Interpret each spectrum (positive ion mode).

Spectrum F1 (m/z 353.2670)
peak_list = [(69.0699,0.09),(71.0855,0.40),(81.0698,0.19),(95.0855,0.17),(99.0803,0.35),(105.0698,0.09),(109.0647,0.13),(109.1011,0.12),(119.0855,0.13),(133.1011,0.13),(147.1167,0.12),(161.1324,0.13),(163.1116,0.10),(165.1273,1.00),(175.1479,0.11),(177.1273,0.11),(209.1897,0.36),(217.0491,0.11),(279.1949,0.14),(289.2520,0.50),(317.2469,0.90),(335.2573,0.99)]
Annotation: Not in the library, but it fragments like FA 18:2;O offset by +56.0262 = +C3H4O. 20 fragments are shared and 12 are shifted. Likely C21H36O4, observed as [M+H]+. Treat the relationship as a lead only. Observed at 446 s.
Annotated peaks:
  81.0698: C6H9+
  95.0855: C7H11+
  99.0803: C6H11O+
  105.0698: C8H9+
  109.1011: C8H13+
  119.0855: C9H11+
  133.1011: C10H13+
  147.1167: C11H15+
  161.1324: C12H17+
  163.1116: C11H15O+
  165.1273: C11H17O+
  175.1479: C13H19+
  177.1273: C12H17O+
  279.1949: C17H27O3+ (loss of C4H10O)
  289.2520: C20H33O+ (loss of CH2O2 + H2O)
  317.2469: C21H33O2+ (loss of 2 H2O)
  335.2573: C21H35O3+ (loss of H2O)

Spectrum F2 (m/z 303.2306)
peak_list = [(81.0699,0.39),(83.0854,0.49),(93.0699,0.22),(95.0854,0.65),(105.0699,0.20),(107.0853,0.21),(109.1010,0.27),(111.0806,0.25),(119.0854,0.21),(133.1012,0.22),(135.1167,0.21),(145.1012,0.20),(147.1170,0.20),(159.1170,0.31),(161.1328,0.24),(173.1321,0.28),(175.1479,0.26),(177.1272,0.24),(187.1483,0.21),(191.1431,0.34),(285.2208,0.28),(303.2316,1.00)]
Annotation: Ion formula C20H31O2+; adduct and structure open. Observed at 456 s.
Annotated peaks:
  81.0699: C6H9+
  83.0854: C6H11+
  93.0699: C7H9+
  95.0854: C7H11+
  105.0699: C8H9+
  107.0853: C8H11+
  109.1010: C8H13+
  111.0806: C7H11O+
  119.0854: C9H11+
  133.1012: C10H13+
  135.1167: C10H15+
  145.1012: C11H13+
  147.1170: C11H15+
  159.1170: C12H15+
  161.1328: C12H17+
  173.1321: C13H17+
  175.1479: C13H19+
  177.1272: C12H17O+
  187.1483: C14H19+
  191.1431: C13H19O+
  285.2208: C20H29O+ (loss of H2O)
  303.2316: precursor

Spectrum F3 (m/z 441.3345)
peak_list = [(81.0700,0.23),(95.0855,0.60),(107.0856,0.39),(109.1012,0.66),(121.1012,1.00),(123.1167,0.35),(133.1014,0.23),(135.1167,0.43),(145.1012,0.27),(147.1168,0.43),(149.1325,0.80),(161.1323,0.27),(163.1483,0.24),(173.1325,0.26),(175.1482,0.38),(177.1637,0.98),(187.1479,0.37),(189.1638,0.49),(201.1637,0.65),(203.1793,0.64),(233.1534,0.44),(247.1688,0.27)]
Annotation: Ion formula C29H45O3+; adduct and structure open. Observed at 462 s.
Annotated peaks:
  81.0700: C6H9+
  95.0855: C7H11+
  107.0856: C8H11+
  109.1012: C8H13+
  121.1012: C9H13+
  123.1167: C9H15+
  133.1014: C10H13+
  135.1167: C10H15+
  145.1012: C11H13+
  147.1168: C11H15+
  149.1325: C11H17+
  161.1323: C12H17+
  163.1483: C12H19+
  173.1325: C13H17+
  175.1482: C13H19+
  177.1637: C13H21+
  187.1479: C14H19+
  189.1638: C14H21+
  201.1637: C15H21+
  203.1793: C15H23+
  233.1534: C15H21O2+
  247.1688: C16H23O2+

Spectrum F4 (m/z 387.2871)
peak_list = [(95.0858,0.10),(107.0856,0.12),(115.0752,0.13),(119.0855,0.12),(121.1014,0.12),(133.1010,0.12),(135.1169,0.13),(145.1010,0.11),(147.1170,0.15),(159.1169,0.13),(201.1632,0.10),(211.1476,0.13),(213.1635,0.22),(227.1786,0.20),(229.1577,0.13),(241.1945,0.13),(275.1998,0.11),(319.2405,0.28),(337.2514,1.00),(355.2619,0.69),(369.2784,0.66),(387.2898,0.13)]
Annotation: Ion formula C25H39O3+; adduct and structure open. Observed at 477 s.
Annotated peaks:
  95.0858: C7H11+
  107.0856: C8H11+
  115.0752: C6H11O2+
  119.0855: C9H11+
  121.1014: C9H13+
  133.1010: C10H13+
  135.1169: C10H15+
  145.1010: C11H13+
  147.1170: C11H15+
  159.1169: C12H15+
  201.1632: C15H21+
  211.1476: C16H19+
  213.1635: C16H21+
  227.1786: C17H23+
  229.1577: C16H21O+
  241.1945: C18H25+
  275.1998: C18H27O2+
  337.2514: C24H33O+ (loss of CH6O2)
  355.2619: C24H35O2+ (loss of CH4O)
  369.2784: C25H37O2+ (loss of H2O)
  387.2898: precursor

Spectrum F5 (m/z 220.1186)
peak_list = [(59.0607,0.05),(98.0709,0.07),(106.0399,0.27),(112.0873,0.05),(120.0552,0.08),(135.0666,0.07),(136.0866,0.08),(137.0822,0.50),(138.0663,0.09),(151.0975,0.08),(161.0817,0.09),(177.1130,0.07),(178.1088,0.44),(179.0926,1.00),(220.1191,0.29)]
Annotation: Ion formula C10H14N5O+; adduct and structure open. Observed at 532 s.
Annotated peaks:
  59.0607: C2H7N2+
  98.0709: C4H8N3+
  106.0399: C5H4N3+
  112.0873: C5H10N3+
  120.0552: C6H6N3+
  135.0666: C6H7N4+ (loss of C4H7NO)
  136.0866: C7H10N3+ (loss of C3H4N2O)
  137.0822: C6H9N4+ (loss of C4H5NO)
  138.0663: C6H8N3O+ (loss of C4H6N2)
  151.0975: C7H11N4+ (loss of C3H3NO)
  161.0817: C8H9N4+ (loss of C2H5NO)
  178.1088: C8H12N5+ (loss of C2H2O)
  179.0926: C8H11N4O+ (loss of C2H3N)
  220.1191: precursor

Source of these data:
Organism: Gorilla gorilla
Instrument: Q Exactive
Extract: 50% methanol
Method: LC-MS/MS, Q Exactive, DDA
Material: feces
Title: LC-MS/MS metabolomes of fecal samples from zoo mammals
